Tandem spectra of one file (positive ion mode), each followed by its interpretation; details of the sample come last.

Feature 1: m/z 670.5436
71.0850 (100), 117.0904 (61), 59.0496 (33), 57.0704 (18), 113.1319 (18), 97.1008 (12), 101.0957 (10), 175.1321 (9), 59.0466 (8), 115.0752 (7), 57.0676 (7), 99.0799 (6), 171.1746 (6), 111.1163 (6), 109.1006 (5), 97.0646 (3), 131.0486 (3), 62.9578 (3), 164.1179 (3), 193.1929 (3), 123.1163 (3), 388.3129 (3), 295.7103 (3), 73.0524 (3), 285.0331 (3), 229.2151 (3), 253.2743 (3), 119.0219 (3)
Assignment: Likely formula C35H72O10 ([M+NH4]+, ion C35H76NO10+). Class: Organooxygen compounds. Estimated probability 0.94. Observed at 668 s.
Possible structures for C35H72O10 [M+NH4]+ (probability): CCCCCCCCOCC(C)OCC(C)OCC(C)OCC(C)OCC(C)OCC(C)OCC(C)OCC(C)OCC(C)O (in silico) (16%); other (84%)
Peaks: 175.1321 = C9H19O3+; 171.1746 = C11H23O+; 117.0904 = C6H13O2+; 115.0752 = C6H11O2+; 113.1319 = C8H17+; 111.1163 = C8H15+; 109.1006 = C8H13+; 101.0957 = C6H13O+; 99.0799 = C6H11O+; 97.1008 = C7H13+; 71.0850 = C5H11+; 59.0496 = C3H7O+; 57.0704 = C4H9+

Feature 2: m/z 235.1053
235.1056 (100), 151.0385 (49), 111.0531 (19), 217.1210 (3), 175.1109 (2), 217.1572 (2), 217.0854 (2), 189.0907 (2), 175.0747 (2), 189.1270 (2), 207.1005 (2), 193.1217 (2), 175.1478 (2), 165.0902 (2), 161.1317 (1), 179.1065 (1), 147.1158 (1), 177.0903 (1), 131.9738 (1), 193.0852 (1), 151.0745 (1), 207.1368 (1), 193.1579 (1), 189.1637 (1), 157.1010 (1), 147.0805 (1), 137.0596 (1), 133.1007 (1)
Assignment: Unknown. Observed at 876 s.

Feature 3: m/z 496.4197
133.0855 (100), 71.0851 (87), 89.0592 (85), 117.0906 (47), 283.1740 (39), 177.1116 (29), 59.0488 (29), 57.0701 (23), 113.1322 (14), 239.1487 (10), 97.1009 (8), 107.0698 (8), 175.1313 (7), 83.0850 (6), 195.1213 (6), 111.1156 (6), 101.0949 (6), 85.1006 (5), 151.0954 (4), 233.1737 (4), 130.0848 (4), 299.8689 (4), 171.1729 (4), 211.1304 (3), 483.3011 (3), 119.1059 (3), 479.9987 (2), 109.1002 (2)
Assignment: Likely formula C26H54O7 ([M+NH4]+, ion C26H58NO7+). Class: Organooxygen compounds. Estimated probability 0.98. Observed at 636 s.
Possible structures for C26H54O7 [M+NH4]+ (probability): 3,6,9,12,15,18-Hexaoxadotriacontan-1-ol, CCCCCCCCCCCCCCOCCOCCOCCOCCOCCOCCO (24%); other (76%)
Peaks: 283.1740 = C12H27O7+; 239.1487 = C10H23O6+; 233.1737 = C12H25O4+; 195.1213 = C8H19O5+; 175.1313 = C9H19O3+; 151.0954 = C6H15O4+; 117.0906 = C6H13O2+; 113.1322 = C8H17+; 111.1156 = C8H15+; 107.0698 = C4H11O3+; 101.0949 = C6H13O+; 97.1009 = C7H13+; 85.1006 = C6H13+; 83.0850 = C6H11+; 71.0851 = C5H11+; 59.0488 = C3H7O+; 57.0701 = C4H9+

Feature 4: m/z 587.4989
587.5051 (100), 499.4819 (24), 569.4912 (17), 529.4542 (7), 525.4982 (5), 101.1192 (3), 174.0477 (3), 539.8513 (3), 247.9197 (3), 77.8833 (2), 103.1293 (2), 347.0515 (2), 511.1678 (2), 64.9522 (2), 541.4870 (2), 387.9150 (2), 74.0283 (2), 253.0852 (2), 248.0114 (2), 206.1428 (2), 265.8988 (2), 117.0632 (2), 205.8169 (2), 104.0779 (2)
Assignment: No confident match or formula. Observed at 723 s.

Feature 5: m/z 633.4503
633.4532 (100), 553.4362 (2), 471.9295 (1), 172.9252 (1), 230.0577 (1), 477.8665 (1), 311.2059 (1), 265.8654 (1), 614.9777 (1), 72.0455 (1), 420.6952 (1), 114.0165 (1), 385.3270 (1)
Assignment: Unknown. Observed at 703 s.

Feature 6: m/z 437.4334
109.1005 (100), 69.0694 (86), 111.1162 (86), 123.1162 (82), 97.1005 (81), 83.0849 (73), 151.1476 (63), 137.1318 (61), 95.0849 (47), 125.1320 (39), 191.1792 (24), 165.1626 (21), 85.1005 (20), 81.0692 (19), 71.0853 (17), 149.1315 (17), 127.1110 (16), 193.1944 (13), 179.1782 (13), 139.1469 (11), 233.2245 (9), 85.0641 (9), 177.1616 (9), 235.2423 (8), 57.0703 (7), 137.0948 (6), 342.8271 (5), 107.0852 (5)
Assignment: The ion is C29H57O2+. Estimated probability 0.93. Observed at 711 s.
Peaks: 233.2245 = C17H29+; 193.1944 = C14H25+; 191.1792 = C14H23+; 179.1782 = C13H23+; 165.1626 = C12H21+; 151.1476 = C11H19+; 149.1315 = C11H17+; 139.1469 = C10H19+; 137.1318 = C10H17+; 137.0948 = C9H13O+; 127.1110 = C8H15O+; 125.1320 = C9H17+; 123.1162 = C9H15+; 111.1162 = C8H15+; 109.1005 = C8H13+; 107.0852 = C8H11+; 97.1005 = C7H13+; 95.0849 = C7H11+; 85.1005 = C6H13+; 85.0641 = C5H9O+; 83.0849 = C6H11+; 81.0692 = C6H9+; 71.0853 = C5H11+; 69.0694 = C5H9+; 57.0703 = C4H9+

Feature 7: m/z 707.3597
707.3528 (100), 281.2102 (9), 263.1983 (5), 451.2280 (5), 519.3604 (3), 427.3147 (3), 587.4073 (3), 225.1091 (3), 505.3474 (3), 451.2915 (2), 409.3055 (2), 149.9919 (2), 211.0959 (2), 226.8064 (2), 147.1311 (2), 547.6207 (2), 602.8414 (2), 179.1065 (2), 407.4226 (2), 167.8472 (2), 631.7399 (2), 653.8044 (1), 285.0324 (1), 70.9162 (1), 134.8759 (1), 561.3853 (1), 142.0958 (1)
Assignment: Unassigned. Observed at 688 s.

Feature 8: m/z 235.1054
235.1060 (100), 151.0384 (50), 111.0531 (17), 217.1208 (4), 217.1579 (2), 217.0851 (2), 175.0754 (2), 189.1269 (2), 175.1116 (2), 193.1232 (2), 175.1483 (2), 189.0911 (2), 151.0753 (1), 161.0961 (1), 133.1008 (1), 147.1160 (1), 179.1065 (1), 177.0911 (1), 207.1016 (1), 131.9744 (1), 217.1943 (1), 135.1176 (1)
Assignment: Unknown. Observed at 887 s.

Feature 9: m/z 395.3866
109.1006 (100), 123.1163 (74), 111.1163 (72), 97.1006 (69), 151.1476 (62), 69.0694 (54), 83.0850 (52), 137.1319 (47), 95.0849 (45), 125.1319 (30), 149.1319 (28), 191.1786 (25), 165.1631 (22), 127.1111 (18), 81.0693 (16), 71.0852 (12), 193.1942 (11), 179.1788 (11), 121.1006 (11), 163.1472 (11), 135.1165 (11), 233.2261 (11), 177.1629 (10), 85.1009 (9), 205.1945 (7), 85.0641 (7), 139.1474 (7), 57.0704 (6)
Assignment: Likely formula C26H50O2 ([M+H]+, ion C26H51O2+). Estimated probability 0.81. Observed at 678 s.
Peaks: 205.1945 = C15H25+ (loss of C11H26O2); 193.1942 = C14H25+; 191.1786 = C14H23+; 179.1788 = C13H23+; 177.1629 = C13H21+; 165.1631 = C12H21+; 163.1472 = C12H19+; 151.1476 = C11H19+; 149.1319 = C11H17+; 139.1474 = C10H19+; 137.1319 = C10H17+; 135.1165 = C10H15+; 127.1111 = C8H15O+; 125.1319 = C9H17+; 123.1163 = C9H15+; 121.1006 = C9H13+; 111.1163 = C8H15+; 109.1006 = C8H13+; 97.1006 = C7H13+; 95.0849 = C7H11+; 85.1009 = C6H13+; 85.0641 = C5H9O+; 83.0850 = C6H11+; 81.0693 = C6H9+; 71.0852 = C5H11+; 69.0694 = C5H9+; 57.0704 = C4H9+

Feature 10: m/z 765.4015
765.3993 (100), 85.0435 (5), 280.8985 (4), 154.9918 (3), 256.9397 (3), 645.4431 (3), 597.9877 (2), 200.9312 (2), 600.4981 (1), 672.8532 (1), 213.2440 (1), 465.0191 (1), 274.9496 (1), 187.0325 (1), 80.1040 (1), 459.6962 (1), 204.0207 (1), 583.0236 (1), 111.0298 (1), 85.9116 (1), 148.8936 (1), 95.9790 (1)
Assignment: No confident match or formula. Observed at 683 s.

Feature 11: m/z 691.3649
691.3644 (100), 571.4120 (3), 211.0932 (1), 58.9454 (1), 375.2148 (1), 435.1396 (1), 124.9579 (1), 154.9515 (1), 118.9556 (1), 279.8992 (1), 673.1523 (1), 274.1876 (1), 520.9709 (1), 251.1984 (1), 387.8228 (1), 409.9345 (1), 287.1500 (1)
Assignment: No annotation. Observed at 705 s.

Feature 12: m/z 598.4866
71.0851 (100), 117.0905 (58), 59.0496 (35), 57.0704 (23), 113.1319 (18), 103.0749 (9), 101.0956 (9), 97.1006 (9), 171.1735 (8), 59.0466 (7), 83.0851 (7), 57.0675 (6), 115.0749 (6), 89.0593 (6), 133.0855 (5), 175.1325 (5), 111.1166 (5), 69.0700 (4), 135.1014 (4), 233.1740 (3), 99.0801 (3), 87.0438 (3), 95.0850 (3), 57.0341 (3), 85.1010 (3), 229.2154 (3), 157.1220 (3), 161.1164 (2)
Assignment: Likely formula C31H64O9 ([M+NH4]+, ion C31H68NO9+). Class: Organooxygen compounds. Estimated probability 0.94. Observed at 644 s.
Peaks: 175.1325 = C9H19O3+; 171.1735 = C11H23O+; 117.0905 = C6H13O2+; 115.0749 = C6H11O2+; 113.1319 = C8H17+; 111.1166 = C8H15+; 103.0749 = C5H11O2+; 101.0956 = C6H13O+; 97.1006 = C7H13+; 83.0851 = C6H11+; 71.0851 = C5H11+; 69.0700 = C5H9+; 59.0496 = C3H7O+; 57.0704 = C4H9+

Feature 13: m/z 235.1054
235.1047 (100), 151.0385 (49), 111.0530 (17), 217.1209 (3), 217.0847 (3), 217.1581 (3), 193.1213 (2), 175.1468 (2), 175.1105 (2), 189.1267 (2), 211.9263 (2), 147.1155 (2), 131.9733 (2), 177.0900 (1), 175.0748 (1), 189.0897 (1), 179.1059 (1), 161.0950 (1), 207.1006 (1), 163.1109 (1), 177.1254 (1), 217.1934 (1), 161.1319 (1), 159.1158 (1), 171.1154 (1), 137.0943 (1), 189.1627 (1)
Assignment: No confident match or formula. Observed at 864 s.

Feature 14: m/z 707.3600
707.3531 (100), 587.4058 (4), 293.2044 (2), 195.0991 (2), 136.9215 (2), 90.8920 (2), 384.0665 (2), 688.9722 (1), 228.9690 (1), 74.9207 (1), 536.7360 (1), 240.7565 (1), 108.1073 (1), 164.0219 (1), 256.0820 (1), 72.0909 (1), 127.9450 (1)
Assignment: Unassigned. Observed at 706 s.

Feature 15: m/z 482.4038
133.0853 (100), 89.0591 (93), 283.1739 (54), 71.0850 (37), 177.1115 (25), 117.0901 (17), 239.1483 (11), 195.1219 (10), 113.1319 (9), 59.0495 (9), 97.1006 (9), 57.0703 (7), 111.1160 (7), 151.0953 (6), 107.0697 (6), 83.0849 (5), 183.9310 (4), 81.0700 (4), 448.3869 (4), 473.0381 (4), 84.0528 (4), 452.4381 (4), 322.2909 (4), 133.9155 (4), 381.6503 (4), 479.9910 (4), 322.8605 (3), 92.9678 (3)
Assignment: Likely formula C25H52O7 ([M+NH4]+, ion C25H56NO7+). Class: Organooxygen compounds. Estimated probability 0.95. Observed at 620 s.
Possible structures for C25H52O7 [M+NH4]+ (probability): CCCCCCCCCCCCCOCCOCCOCCOCCOCCOCCO (30%); CC(C)CCCCCCCCCCOCCOCCOCCOCCOCCOCCO (11%); other (59%)
Peaks: 283.1739 = C12H27O7+ (loss of C13H29N); 239.1483 = C10H23O6+; 195.1219 = C8H19O5+; 151.0953 = C6H15O4+; 117.0901 = C6H13O2+; 113.1319 = C8H17+; 111.1160 = C8H15+; 107.0697 = C4H11O3+; 97.1006 = C7H13+; 83.0849 = C6H11+; 71.0850 = C5H11+; 59.0495 = C3H7O+; 57.0703 = C4H9+

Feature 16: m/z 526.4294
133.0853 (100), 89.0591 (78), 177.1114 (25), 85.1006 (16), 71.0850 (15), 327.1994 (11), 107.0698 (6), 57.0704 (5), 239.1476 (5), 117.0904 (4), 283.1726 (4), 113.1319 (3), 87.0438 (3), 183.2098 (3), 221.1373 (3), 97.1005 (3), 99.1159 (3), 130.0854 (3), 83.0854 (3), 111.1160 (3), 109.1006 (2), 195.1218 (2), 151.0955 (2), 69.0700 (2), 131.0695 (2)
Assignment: Likely formula C27H56O8 ([M+NH4]+, ion C27H60NO8+). Class: Organooxygen compounds. Estimated probability 0.96. Observed at 663 s.
Possible structures for C27H56O8 [M+NH4]+ (probability): CCCCCCCCCCCCCOCCOCCOCCOCCOCCOCCOCCO (19%); CCCCCCCCCCCC(C)OCCOCCOCCOCCOCCOCCOCCO (in silico) (10%); other (71%)
Peaks: 327.1994 = C14H31O8+ (loss of C13H29N); 239.1476 = C10H23O6+; 117.0904 = C6H13O2+; 107.0698 = C4H11O3+; 85.1006 = C6H13+; 71.0850 = C5H11+; 57.0704 = C4H9+

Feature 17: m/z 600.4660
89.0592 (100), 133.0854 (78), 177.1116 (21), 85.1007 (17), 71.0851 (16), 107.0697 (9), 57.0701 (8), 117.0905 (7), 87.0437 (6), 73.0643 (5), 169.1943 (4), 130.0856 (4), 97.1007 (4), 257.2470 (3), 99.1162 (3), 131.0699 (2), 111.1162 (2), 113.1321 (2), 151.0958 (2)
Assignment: C30H62O10, seen as [M+NH4]+. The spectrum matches Polidocanol, CCCCCCCCCCCCOCCOCCOCCOCCOCCOCCOCCOCCOCCO (MSI level 2). Branching and double-bond position are not determined by this spectrum. Class: Organooxygen compounds. Observed at 654 s.
Peaks: 257.2470 = C16H33O2+; 177.1116 = C8H17O4+; 169.1943 = C12H25+; 133.0854 = C6H13O3+; 131.0699 = C6H11O3+; 117.0905 = C6H13O2+; 113.1321 = C8H17+; 111.1162 = C8H15+; 107.0697 = C4H11O3+; 99.1162 = C7H15+; 97.1007 = C7H13+; 89.0592 = C4H9O2+; 87.0437 = C4H7O2+; 85.1007 = C6H13+; 73.0643 = C4H9O+; 71.0851 = C5H11+; 57.0701 = C4H9+

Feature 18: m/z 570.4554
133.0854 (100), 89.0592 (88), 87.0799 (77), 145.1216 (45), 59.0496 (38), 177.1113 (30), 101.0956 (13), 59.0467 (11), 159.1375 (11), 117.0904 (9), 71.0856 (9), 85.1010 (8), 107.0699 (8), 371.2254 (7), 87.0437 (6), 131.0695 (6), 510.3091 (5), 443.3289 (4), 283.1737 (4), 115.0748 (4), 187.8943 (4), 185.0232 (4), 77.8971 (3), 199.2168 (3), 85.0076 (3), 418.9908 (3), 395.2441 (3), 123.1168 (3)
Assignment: Likely formula C29H60O9 ([M+NH4]+, ion C29H64NO9+). Class: Organooxygen compounds. Estimated probability 0.97. Observed at 625 s.
Possible structures for C29H60O9 [M+NH4]+ (probability): CCCCCCCCCCCCCOCCOCCOCCOCCOCCOCCOCCOCCO (7%); CCCCCCCCCCCOCC(C)OCC(C)OCCOCCOCCOCCOCCOCCO (5%); CCCCCCCCCCOCC(C)OCC(C)OCC(C)OCCOCCOCCOCCOCCO (in silico) (3%); other (85%)
Peaks: 371.2254 = C16H35O9+ (loss of C13H29N); 177.1113 = C8H17O4+; 159.1375 = C9H19O2+; 145.1216 = C8H17O2+; 133.0854 = C6H13O3+; 131.0695 = C6H11O3+; 117.0904 = C6H13O2+; 107.0699 = C4H11O3+; 101.0956 = C6H13O+; 89.0592 = C4H9O2+; 87.0799 = C5H11O+; 87.0437 = C4H7O2+; 85.1010 = C6H13+; 71.0856 = C5H11+; 59.0496 = C3H7O+

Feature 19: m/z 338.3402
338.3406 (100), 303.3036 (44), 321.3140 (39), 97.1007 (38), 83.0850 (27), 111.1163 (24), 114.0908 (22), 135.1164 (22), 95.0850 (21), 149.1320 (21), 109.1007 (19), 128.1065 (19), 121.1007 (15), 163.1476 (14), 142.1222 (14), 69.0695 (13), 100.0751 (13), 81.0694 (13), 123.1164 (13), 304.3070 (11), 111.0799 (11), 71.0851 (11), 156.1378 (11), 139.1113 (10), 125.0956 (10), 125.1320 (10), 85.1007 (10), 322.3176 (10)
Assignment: [M+H]+ of FA 22:1 amide, C22H43NO; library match, given at the level the spectrum supports. Belongs to fatty acid amide. Observed at 689 s.
Peaks: 338.3406 = C22H44NO+ (precursor); 321.3140 = C22H41O+ (loss of NH3); 303.3036 = C22H39+ (loss of H2O + NH3); 163.1476 = C12H19+ (loss of C10H25NO); 156.1378 = C9H18NO+ (loss of C13H26); 149.1320 = C11H17+ (loss of C11H27NO); 142.1222 = C8H16NO+ (loss of C14H28); 139.1113 = C9H15O+ (loss of C13H29N); 135.1164 = C10H15+; 128.1065 = C7H14NO+; 125.1320 = C9H17+; 125.0956 = C8H13O+; 123.1164 = C9H15+; 121.1007 = C9H13+; 114.0908 = C6H12NO+; 111.1163 = C8H15+; 111.0799 = C7H11O+; 109.1007 = C8H13+; 100.0751 = C5H10NO+; 97.1007 = C7H13+; 95.0850 = C7H11+; 85.1007 = C6H13+; 83.0850 = C6H11+; 81.0694 = C6H9+

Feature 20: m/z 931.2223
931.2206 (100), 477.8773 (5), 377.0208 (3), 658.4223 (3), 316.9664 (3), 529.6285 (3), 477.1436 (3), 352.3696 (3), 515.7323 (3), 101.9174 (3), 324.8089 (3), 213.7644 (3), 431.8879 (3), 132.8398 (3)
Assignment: No confident match or formula. Observed at 789 s.

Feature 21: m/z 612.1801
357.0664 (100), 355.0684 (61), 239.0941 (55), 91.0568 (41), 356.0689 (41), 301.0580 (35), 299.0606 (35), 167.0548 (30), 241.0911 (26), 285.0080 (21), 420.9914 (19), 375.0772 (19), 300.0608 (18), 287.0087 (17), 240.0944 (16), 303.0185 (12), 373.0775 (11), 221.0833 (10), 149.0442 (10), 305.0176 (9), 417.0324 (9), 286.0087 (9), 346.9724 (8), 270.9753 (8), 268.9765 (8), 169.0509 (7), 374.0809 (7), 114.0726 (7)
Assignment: Unknown. Observed at 822 s.

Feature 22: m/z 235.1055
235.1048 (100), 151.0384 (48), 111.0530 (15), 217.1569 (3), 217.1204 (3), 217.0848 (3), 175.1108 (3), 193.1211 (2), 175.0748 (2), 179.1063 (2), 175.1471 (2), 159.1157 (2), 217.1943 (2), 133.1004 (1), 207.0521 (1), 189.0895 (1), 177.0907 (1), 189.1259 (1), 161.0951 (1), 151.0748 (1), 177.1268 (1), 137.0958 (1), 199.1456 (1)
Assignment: No annotation. Observed at 900 s.

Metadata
Source given for the study: environmental samples
Acquired on: LTQ Orbitrap Elite
Material: sea spray aerosol on filter
Study: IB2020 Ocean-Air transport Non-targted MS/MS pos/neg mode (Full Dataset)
